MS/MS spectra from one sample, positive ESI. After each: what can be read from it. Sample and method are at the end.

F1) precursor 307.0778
74.024,"19" [C2H4NO2+]
84.044,"26" [C4H6NO+]
86.024,"43" [C3H4NO2+]
88.039,"48" [C3H6NO2+]
100.039,"100" [C4H6NO2+]
114.055,"22" [C5H8NO2+ (C5H7NO7 lost)]
116.034,"16" [C4H6NO3+ (C6H9NO6 lost)]
118.050,"15" [C4H8NO3+ (C6H7NO6 lost)]
128.034,"68" [C5H6NO3+ (C5H9NO6 lost)]
128.071,"23" [C6H10NO2+ (C4H5NO7 lost)]
134.045,"57" [C4H8NO4+ (C6H7NO5 lost)]
142.050,"20" [C6H8NO3+ (C4H7NO6 lost)]
146.045,"54" [C5H8NO4+ (C5H7NO5 lost)]
156.066,"35" [C7H10NO3+ (C3H5NO6 lost)]
160.061,"31" [C6H10NO4+ (C4H5NO5 lost)]
174.076,"29" [C7H12NO4+ (C3H3NO5 lost)]
217.083,"15" [C8H13N2O5+ (C2H2O4 lost)]
225.052,"17"
What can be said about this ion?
Ion C10H15N2O9+, likely [M+H]+ of C10H14N2O9; structure open. Likely class: Carboxylic acids and derivatives. tR 51 s.
Possible structures for C10H14N2O9 [M+H]+ (probability): 0.13 O=C(O)CC(NCC(=O)NC(CC(=O)O)C(=O)O)C(=O)O; 0.04 O=C(O)CC(NC1OC1NC(CC(=O)O)C(=O)O)C(=O)O; 0.83 something else

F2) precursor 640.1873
112.050,"100" [C4H6N3O+]
128.071,"16" [C6H10NO2+]
130.050,"4" [C5H8NO3+]
136.061,"12" [C5H6N5+]
137.045,"5"
152.057,"14" [C5H6N5O+]
160.062,"4" [C7H6N5+]
243.943,"6"
245.989,"5"
274.119,"5" [C14H16N3O3+]
281.116,"5"
291.120,"24" [C9H24O8P+]
292.122,"7"
296.126,"5"
299.125,"20" [C11H24O7P+]
317.136,"13" [C11H26O8P+]
324.060,"12" [C9H15N3O8P+]
What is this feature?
The ion is C22H35N5O15P+. tR 51 s.

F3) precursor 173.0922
55.054,"5" [C4H7+ (C3H6N2O3 lost)]
56.049,"8" [C3H6N+ (C4H7NO3 lost)]
70.065,"100" [C4H8N+ (C3H5NO3 lost)]
74.060,"2"
82.065,"14" [C5H8N+ (C2H5NO3 lost)]
83.060,"3"
84.044,"16" [C4H6NO+ (C3H7NO2 lost)]
84.081,"3"
110.060,"3"
116.070,"46" [C5H10NO2+ (C2H3NO lost)]
127.086,"4"
128.070,"8" [C6H10NO2+ (CH3NO lost)]
156.066,"8" [C7H10NO3+ (NH3 lost)]
173.092,"4" [C7H13N2O3+ (precursor)]
What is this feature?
The ion is C7H13N2O3+. tR 52 s.

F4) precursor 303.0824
70.065,"17" [C4H8N+]
72.081,"16" [C4H10N+]
82.065,"7" [C5H8N+]
84.044,"10" [C4H6NO+]
84.081,"100" [C5H10N+]
110.071,"9"
114.055,"6" [C5H8NO2+ (C6H7NO6 lost)]
116.070,"6" [C5H10NO2+ (C6H5NO6 lost)]
126.091,"47" [C7H12NO+ (C4H3NO7 lost)]
128.071,"9" [C6H10NO2+ (C5H5NO6 lost)]
129.102,"12"
156.065,"9" [C7H10NO3+ (C4H5NO5 lost)]
156.077,"8"
170.081,"17" [C8H12NO3+ (C3H3NO5 lost)]
187.071,"9" [C7H11N2O4+ (C4H4O4 lost)]
213.087,"6" [C9H13N2O4+ (C2H2O4 lost)]
217.130,"6"
303.083,"17" [C11H15N2O8+ (precursor)]
Best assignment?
C11H15N2O8+ fits the precursor and fragments; [M+H]+ of C11H14N2O8. Structure not assigned. tR 52 s.

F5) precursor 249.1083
56.049,"88" [C3H6N+ (C6H11NO6 lost)]
72.044,"27" [C3H6NO+ (C6H11NO5 lost)]
74.060,"65" [C3H8NO+ (C6H9NO5 lost)]
84.044,"69" [C4H6NO+ (C5H11NO5 lost)]
86.024,"26" [C3H4NO2+ (C6H13NO4 lost)]
100.039,"24" [C4H6NO2+ (C5H11NO4 lost)]
102.055,"42" [C4H8NO2+ (C5H9NO4 lost)]
114.055,"35" [C5H8NO2+ (C4H9NO4 lost)]
115.063,"32"
116.071,"100" [C5H10NO2+ (C4H7NO4 lost)]
120.065,"35" [C4H10NO3+ (C5H7NO3 lost)]
142.050,"87" [C6H8NO3+ (C3H9NO3 lost)]
144.066,"30" [C6H10NO3+ (C3H7NO3 lost)]
146.045,"57" [C5H8NO4+ (C4H9NO2 lost)]
160.060,"51" [C6H10NO4+ (C3H7NO2 lost)]
171.076,"55" [C7H11N2O3+ (C2H6O3 lost)]
172.060,"61" [C7H10NO4+ (C2H7NO2 lost)]
206.066,"26" [C7H12NO6+ (C2H5N lost)]
Annotation?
Ion C9H17N2O6+, likely [M+H]+ of C9H16N2O6; structure open. Likely class: Carboxylic acids and derivatives. tR 53 s.

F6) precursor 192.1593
55.054,"10" [C4H7+ (C5H15NO3 lost)]
56.049,"14" [C3H6N+ (C6H16O3 lost)]
58.065,"11" [C3H8N+ (C6H14O3 lost)]
59.049,"42" [C3H7O+ (C6H15NO2 lost)]
69.070,"4" [C5H9+ (C4H13NO3 lost)]
70.065,"10" [C4H8N+ (C5H14O3 lost)]
79.054,"3" [C6H7+ (C3H15NO3 lost)]
81.070,"10" [C6H9+ (C3H13NO3 lost)]
96.080,"7" [C6H10N+ (C3H12O3 lost)]
98.096,"100" [C6H12N+ (C3H10O3 lost)]
100.021,"3"
105.070,"4"
114.091,"6" [C6H12NO+ (C3H10O2 lost)]
116.107,"19" [C6H14NO+ (C3H8O2 lost)]
138.128,"3" [C9H16N+ (3 H2O lost)]
156.138,"16" [C9H18NO+ (2 H2O lost)]
174.149,"32" [C9H20NO2+ (H2O lost)]
192.160,"16" [C9H22NO3+ (precursor)]
What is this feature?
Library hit: Triisopropanolamine; C9H21NO3; [M+H]+; CC(O)CN(CC(C)O)CC(C)O. tR 53 s.

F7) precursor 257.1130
56.049,"5" [C3H6N+]
69.033,"8" [C4H5O+ (C7H12N2O4 lost)]
70.065,"9" [C4H8N+ (C7H9NO5 lost)]
80.049,"10" [C5H6N+ (C6H11NO5 lost)]
82.065,"31" [C5H8N+ (C6H9NO5 lost)]
85.028,"12" [C4H5O2+ (C7H12N2O3 lost)]
96.044,"6" [C5H6NO+ (C6H11NO4 lost)]
97.028,"12" [C5H5O2+ (C6H12N2O3 lost)]
98.060,"5" [C5H8NO+ (C6H9NO4 lost)]
108.044,"100" [C6H6NO+ (C5H11NO4 lost)]
125.071,"92" [C6H9N2O+ (C5H8O4 lost)]
126.055,"6" [C6H8NO2+ (C5H9NO3 lost)]
126.079,"6"
127.058,"6"
128.070,"12" [C6H10NO2+ (C5H7NO3 lost)]
149.023,"12" [C8H5O3+ (C3H12N2O2 lost)]
240.087,"19" [C11H14NO5+ (NH3 lost)]
257.113,"27" [C11H17N2O5+ (precursor)]
What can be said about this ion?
The ion is C11H17N2O5+. tR 53 s.

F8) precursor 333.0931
70.065,"6" [C4H8N+]
82.065,"9" [C5H8N+]
84.068,"6"
84.081,"9" [C5H10N+]
100.039,"62" [C4H6NO2+]
114.055,"26" [C5H8NO2+]
116.071,"8" [C5H10NO2+]
127.123,"16"
128.071,"48" [C6H10NO2+]
132.066,"7" [C5H10NO3+]
142.050,"30" [C6H8NO3+ (C6H9NO6 lost)]
160.061,"100" [C6H10NO4+ (C6H7NO5 lost)]
188.079,"8"
215.103,"16" [C9H15N2O4+ (C3H2O5 lost)]
217.119,"19" [C9H17N2O4+ (C3O5 lost)]
225.087,"6" [C10H13N2O4+ (C2H4O5 lost)]
259.093,"9" [C10H15N2O6+ (C2H2O3 lost)]
305.098,"6" [C11H17N2O8+ (CO lost)]
Annotation?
Ion C12H17N2O9+, likely [M+H]+ of C12H16N2O9; structure open. tR 54 s.
Possible structures for C12H16N2O9 [M+H]+ (probability): 0.20 O=C(O)CC(C(=O)O)N1CCN(C(CC(=O)O)C(=O)O)C(=O)C1 (in silico); 0.80 something else

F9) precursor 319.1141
68.049,"4" [C4H6N+]
70.065,"5" [C4H8N+]
72.044,"9" [C3H6NO+]
72.081,"13" [C4H10N+]
82.065,"5" [C5H8N+]
84.044,"10" [C4H6NO+]
84.081,"5" [C5H10N+]
98.060,"4" [C5H8NO+]
100.039,"95" [C4H6NO2+]
102.055,"4" [C4H8NO2+]
114.055,"51" [C5H8NO2+]
116.071,"11" [C5H10NO2+]
128.070,"13" [C6H10NO2+ (C6H9NO6 lost)]
130.050,"11" [C5H8NO3+ (C7H11NO5 lost)]
132.066,"6" [C5H10NO3+ (C7H9NO5 lost)]
142.050,"48" [C6H8NO3+ (C6H11NO5 lost)]
160.060,"100" [C6H10NO4+ (C6H9NO4 lost)]
202.095,"4"
What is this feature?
The ion is C12H19N2O8+. Likely class: Carboxylic acids and derivatives. tR 54 s.

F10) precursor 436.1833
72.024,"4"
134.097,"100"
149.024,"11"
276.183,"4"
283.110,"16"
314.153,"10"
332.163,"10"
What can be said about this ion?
Unknown. tR 56 s.

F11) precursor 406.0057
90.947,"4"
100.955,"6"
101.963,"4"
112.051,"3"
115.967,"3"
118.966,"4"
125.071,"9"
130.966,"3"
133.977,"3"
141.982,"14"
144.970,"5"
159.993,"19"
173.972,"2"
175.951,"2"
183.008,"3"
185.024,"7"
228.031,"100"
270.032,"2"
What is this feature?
No confident match or formula. tR 60 s.

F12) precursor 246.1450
55.054,"7" [C4H7+ (C6H13N3O4 lost)]
56.049,"8" [C3H6N+ (C7H14N2O4 lost)]
70.065,"30" [C4H8N+ (C6H12N2O4 lost)]
72.081,"48" [C4H10N+ (C6H10N2O4 lost)]
84.044,"27" [C4H6NO+ (C6H14N2O3 lost)]
84.081,"98" [C5H10N+ (C5H10N2O4 lost)]
86.060,"9" [C4H8NO+ (C6H12N2O3 lost)]
86.096,"100" [C5H12N+ (C5H8N2O4 lost)]
87.055,"10" [C3H7N2O+ (C7H13NO3 lost)]
121.084,"6"
126.055,"18" [C6H8NO2+ (C4H12N2O2 lost)]
129.102,"10" [C6H13N2O+ (C4H7NO3 lost)]
130.050,"11" [C5H8NO3+ (C5H12N2O lost)]
130.086,"8" [C6H12NO2+ (C4H8N2O2 lost)]
133.061,"21" [C4H9N2O3+ (C6H11NO lost)]
136.039,"13" [C7H6NO2+ (C3H14N2O2 lost)]
143.118,"9" [C7H15N2O+ (C3H5NO3 lost)]
154.050,"7" [C7H8NO3+ (C3H12N2O lost)]
Which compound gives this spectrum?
Ion C10H20N3O4+, likely [M+H]+ of C10H19N3O4; structure open. Likely class: Carboxylic acids and derivatives. tR 67 s.

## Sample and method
Organism: Amycolatopsis japonicum
Acquired on: Orbitrap ID-X
Preparation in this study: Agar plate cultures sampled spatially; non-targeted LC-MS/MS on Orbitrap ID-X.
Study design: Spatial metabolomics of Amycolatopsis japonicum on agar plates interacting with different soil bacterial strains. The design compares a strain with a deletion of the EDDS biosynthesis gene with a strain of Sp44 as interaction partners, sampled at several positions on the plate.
Setting: agar plate
Study: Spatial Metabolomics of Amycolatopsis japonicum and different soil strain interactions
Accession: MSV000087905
